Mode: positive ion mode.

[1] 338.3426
dominant at m/z 338.342 [C22H44NO+ precursor].
intermediate at m/z 321.315 [C22H41O+ (NH3 lost)]; 303.305 [C22H39+ (H2O + NH3 lost)]; 97.100 [C7H13+].
minor at m/z 83.086 [C6H11+]; 163.147 [C12H19+ (C10H25NO lost)]; 69.069 [C5H9+]; 81.069 [C6H9+]; 254.247 [C16H32NO+ (C6H12 lost)]; 142.122 [C8H16NO+ (C14H28 lost)].
Call: C22H44NO+; most likely C22H43NO as [M+H]+. No structure assigned. Class: Fatty Acyls. (p = 0.96). Elutes at 366 s.

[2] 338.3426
dominant at m/z 55.054 [C4H7+]; 57.070 [C4H9+]; 69.070 [C5H9+]; 43.054 [C3H7+].
intermediate at m/z 41.038 [C3H5+]; 83.085 [C6H11+]; 71.086 [C5H11+]; 81.070 [C6H9+]; 67.054 [C5H7+]; 93.070 [C7H9+].
Call: Ion formula C22H44NO+; adduct and structure open. Class: Fatty Acyls. (p = 1.00). Elutes at 360 s.

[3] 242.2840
dominant at m/z 57.070 [C4H9+ (C12H27N lost)]; 71.085 [C5H11+ (C11H25N lost)].
intermediate at m/z 43.054 [C3H7+ (C13H29N lost)].
minor at m/z 85.101.
Call: Ion formula C16H36N+; adduct and structure open. Class: Organonitrogen compounds. (p = 1.00). Elutes at 586 s.

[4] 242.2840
dominant at m/z 242.283 [C16H36N+ precursor].
intermediate at m/z 57.070 [C4H9+ (C12H27N lost)]; 71.086 [C5H11+ (C11H25N lost)]; 160.948.
minor at m/z 137.962; 160.964; 161.964; 137.992; 161.980.
Call: Ion formula C16H36N+; adduct and structure open. Class: Organonitrogen compounds. (p = 1.00). Elutes at 593 s.

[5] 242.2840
dominant at m/z 57.069 [C4H9+ (C12H27N lost)]; 43.054 [C3H7+ (C13H29N lost)]; 71.085 [C5H11+ (C11H25N lost)].
intermediate at m/z 242.280; 85.100; 41.038 [C3H5+]; 58.029.
minor at m/z 181.916.
Call: Ion formula C16H36N+; adduct and structure open. Class: Organonitrogen compounds. (p = 1.00). Elutes at 588 s.

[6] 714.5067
dominant at m/z 599.505.
intermediate at m/z 697.482 [C39H70O8P+ (NH3 lost)]; 714.508 [C39H73NO8P+ precursor]; 600.505.
minor at m/z 599.629; 599.599; 602.523; 598.652; 549.486.
Call: Ion formula C39H73NO8P+; adduct and structure open. Class: Glycerophospholipids. (p = 1.00). Elutes at 590 s.

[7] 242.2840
dominant at m/z 43.053 [C3H7+ (C13H29N lost)]; 57.069 [C4H9+ (C12H27N lost)]; 41.037 [C3H5+].
intermediate at m/z 71.085 [C5H11+ (C11H25N lost)]; 84.959; 96.937.
minor at m/z 108.044.
Call: Ion formula C16H36N+; adduct and structure open. Class: Organonitrogen compounds. (p = 1.00). Elutes at 590 s.

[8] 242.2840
dominant at m/z 57.070 [C4H9+ (C12H27N lost)]; 43.054 [C3H7+ (C13H29N lost)]; 85.101 [C6H13+ (C10H23N lost)].
intermediate at m/z 242.285 [C16H36N+ precursor]; 71.085 [C5H11+ (C11H25N lost)].
Call: Ion formula C16H36N+; adduct and structure open. Class: Organonitrogen compounds. (p = 1.00). Elutes at 350 s.

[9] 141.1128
dominant at m/z 85.075 [C4H9N2+ (C2H4N2 lost)]; 42.033 [C2H4N+ (C4H9N3 lost)]; 58.065 [C3H8N+ (C3H5N3 lost)].
intermediate at m/z 112.087 [C5H10N3+ (CH3N lost)]; 141.113 [C6H13N4+ precursor]; 44.048 [C2H6N+ (C4H7N3 lost)]; 98.070 [C4H8N3+ (C2H5N lost)]; 82.058; 44.956.
minor at m/z 98.088.
Call: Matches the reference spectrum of Methenamine. Formula C6H12N4, ion [M+H]+, structure C1N2CN3CN1CN(C2)C3. Class: Triazinanes. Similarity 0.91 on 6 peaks. Elutes at 589 s.

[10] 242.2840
dominant at m/z 43.054 [C3H7+ (C13H29N lost)]; 57.069 [C4H9+ (C12H27N lost)]; 41.037 [C3H5+].
minor at m/z 55.053 [C4H7+ (C12H29N lost)]; 71.085.
Call: Ion formula C16H36N+; adduct and structure open. Class: Organonitrogen compounds. (p = 1.00). Elutes at 588 s.

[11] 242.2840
dominant at m/z 57.069 [C4H9+ (C12H27N lost)]; 43.054 [C3H7+ (C13H29N lost)].
intermediate at m/z 227.143; 41.038 [C3H5+].
minor at m/z 157.974.
Call: Ion formula C16H36N+; adduct and structure open. Class: Organonitrogen compounds. (p = 1.00). Elutes at 353 s.

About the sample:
Organism: Thapsia garganica
Preparation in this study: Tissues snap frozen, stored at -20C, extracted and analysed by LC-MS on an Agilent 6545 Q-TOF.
Dataset: Thapsia Chemical Defense
Accession: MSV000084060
